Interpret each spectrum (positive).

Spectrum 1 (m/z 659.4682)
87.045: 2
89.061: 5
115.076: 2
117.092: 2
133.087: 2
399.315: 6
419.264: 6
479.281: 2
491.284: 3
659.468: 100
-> Not annotated. tR 7.2 min.

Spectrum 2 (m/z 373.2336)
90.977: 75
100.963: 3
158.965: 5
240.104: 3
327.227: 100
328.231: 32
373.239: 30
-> Not annotated. tR 7.3 min.

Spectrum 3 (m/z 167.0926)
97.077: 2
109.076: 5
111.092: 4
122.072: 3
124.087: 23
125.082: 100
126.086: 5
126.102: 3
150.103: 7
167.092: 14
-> Ion C7H11N4O+, likely [M+H]+ of C7H10N4O; structure open. tR 7.1 min.
Chance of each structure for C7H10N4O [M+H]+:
  0.06 CC(=O)Nc1nc(C)nc(C)n1 (in silico)
  0.05 CC(=O)Nc1nnc(C)c(C)n1 (in silico)
  0.04 N-[6-(methylamino)pyrimidin-4-yl]acetamide, CNc1cc(NC(C)=O)ncn1
  0.85 not listed
Peak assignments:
  109.076 C6H9N2+ (CH2N2O lost)
  124.087 C6H10N3+ (HNCO lost)
  125.082 C5H9N4+ (C2H2O lost)
  167.092 C7H11N4O+ (precursor)

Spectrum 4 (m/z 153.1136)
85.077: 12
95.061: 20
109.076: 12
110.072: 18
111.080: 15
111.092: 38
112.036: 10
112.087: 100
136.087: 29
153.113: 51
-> The ion is C7H13N4+. tR 7.2 min.
Peak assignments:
  85.077 C4H9N2+ (C3H4N2 lost)
  95.061 C5H7N2+ (C2H6N2 lost)
  109.076 C6H9N2+ (CH4N2 lost)
  110.072 C5H8N3+ (C2H5N lost)
  111.092 C6H11N2+ (CH2N2 lost)
  112.087 C5H10N3+ (C2H3N lost)
  136.087 C7H10N3+ (NH3 lost)
  153.113 C7H13N4+ (precursor)

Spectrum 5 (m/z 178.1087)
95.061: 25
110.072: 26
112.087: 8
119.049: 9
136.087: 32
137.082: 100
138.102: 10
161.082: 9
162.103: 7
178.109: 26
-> The ion is C8H12N5+. tR 7.1 min.
Peak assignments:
  95.061 C5H7N2+ (C3H5N3 lost)
  110.072 C5H8N3+ (C3H4N2 lost)
  112.087 C5H10N3+ (C3H2N2 lost)
  136.087 C7H10N3+ (CH2N2 lost)
  137.082 C6H9N4+ (C2H3N lost)
  138.102 C7H12N3+ (CN2 lost)
  161.082 C8H9N4+ (NH3 lost)
  178.109 C8H12N5+ (precursor)

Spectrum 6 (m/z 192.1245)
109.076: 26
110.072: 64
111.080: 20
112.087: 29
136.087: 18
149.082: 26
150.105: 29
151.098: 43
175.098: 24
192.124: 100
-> The ion is C9H14N5+. tR 7.2 min.
Peak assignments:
  109.076 C6H9N2+ (C3H5N3 lost)
  110.072 C5H8N3+ (C4H6N2 lost)
  112.087 C5H10N3+ (C4H4N2 lost)
  136.087 C7H10N3+ (C2H4N2 lost)
  149.082 C7H9N4+ (C2H5N lost)
  151.098 C7H11N4+ (C2H3N lost)
  175.098 C9H11N4+ (NH3 lost)
  192.124 C9H14N5+ (precursor)

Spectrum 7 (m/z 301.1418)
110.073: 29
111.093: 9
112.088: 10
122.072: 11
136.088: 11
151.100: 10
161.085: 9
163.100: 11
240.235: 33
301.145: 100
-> Not annotated. tR 7.6 min.

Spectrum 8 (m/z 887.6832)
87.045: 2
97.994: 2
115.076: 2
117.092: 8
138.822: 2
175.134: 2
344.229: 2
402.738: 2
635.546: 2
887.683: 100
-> Not annotated. tR 7.4 min.

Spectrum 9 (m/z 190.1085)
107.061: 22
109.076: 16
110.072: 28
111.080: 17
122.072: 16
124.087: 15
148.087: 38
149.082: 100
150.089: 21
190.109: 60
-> The ion is C9H12N5+. tR 7.4 min.
Peak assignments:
  107.061 C6H7N2+ (C3H5N3 lost)
  109.076 C6H9N2+ (C3H3N3 lost)
  110.072 C5H8N3+ (C4H4N2 lost)
  122.072 C6H8N3+ (C3H4N2 lost)
  124.087 C6H10N3+ (C3H2N2 lost)
  148.087 C8H10N3+ (CH2N2 lost)
  149.082 C7H9N4+ (C2H3N lost)
  150.089 C7H10N4+•
  190.109 C9H12N5+ (precursor)

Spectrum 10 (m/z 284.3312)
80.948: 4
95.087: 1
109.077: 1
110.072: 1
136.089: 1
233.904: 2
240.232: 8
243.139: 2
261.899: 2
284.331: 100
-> Unknown. tR 7.5 min.

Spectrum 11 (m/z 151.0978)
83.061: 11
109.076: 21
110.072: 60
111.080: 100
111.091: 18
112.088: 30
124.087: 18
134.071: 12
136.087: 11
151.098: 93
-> The ion is C7H11N4+. tR 7.0 min.
Peak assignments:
  83.061 C4H7N2+ (C3H4N2 lost)
  109.076 C6H9N2+ (CH2N2 lost)
  110.072 C5H8N3+ (C2H3N lost)
  111.091 C6H11N2+ (CN2 lost)
  112.088 C5H10N3+ (C2HN lost)
  124.087 C6H10N3+ (HCN lost)
  134.071 C7H8N3+ (NH3 lost)
  151.098 C7H11N4+ (precursor)

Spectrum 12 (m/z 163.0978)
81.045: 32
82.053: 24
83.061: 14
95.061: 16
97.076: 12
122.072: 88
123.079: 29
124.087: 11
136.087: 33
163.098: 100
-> The ion is C8H11N4+. tR 7.3 min.
Peak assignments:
  81.045 C4H5N2+ (C4H6N2 lost)
  83.061 C4H7N2+ (C4H4N2 lost)
  95.061 C5H7N2+ (C3H4N2 lost)
  97.076 C5H9N2+ (C3H2N2 lost)
  122.072 C6H8N3+ (C2H3N lost)
  124.087 C6H10N3+ (C2HN lost)
  136.087 C7H10N3+ (HCN lost)
  163.098 C8H11N4+ (precursor)

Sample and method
Source given for the study: Homo sapiens
Instrument: Q Exactive
Preparation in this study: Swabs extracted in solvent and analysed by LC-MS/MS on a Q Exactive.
Material: car surface swab
Area: gas
Data set: MS Group 3 through 3
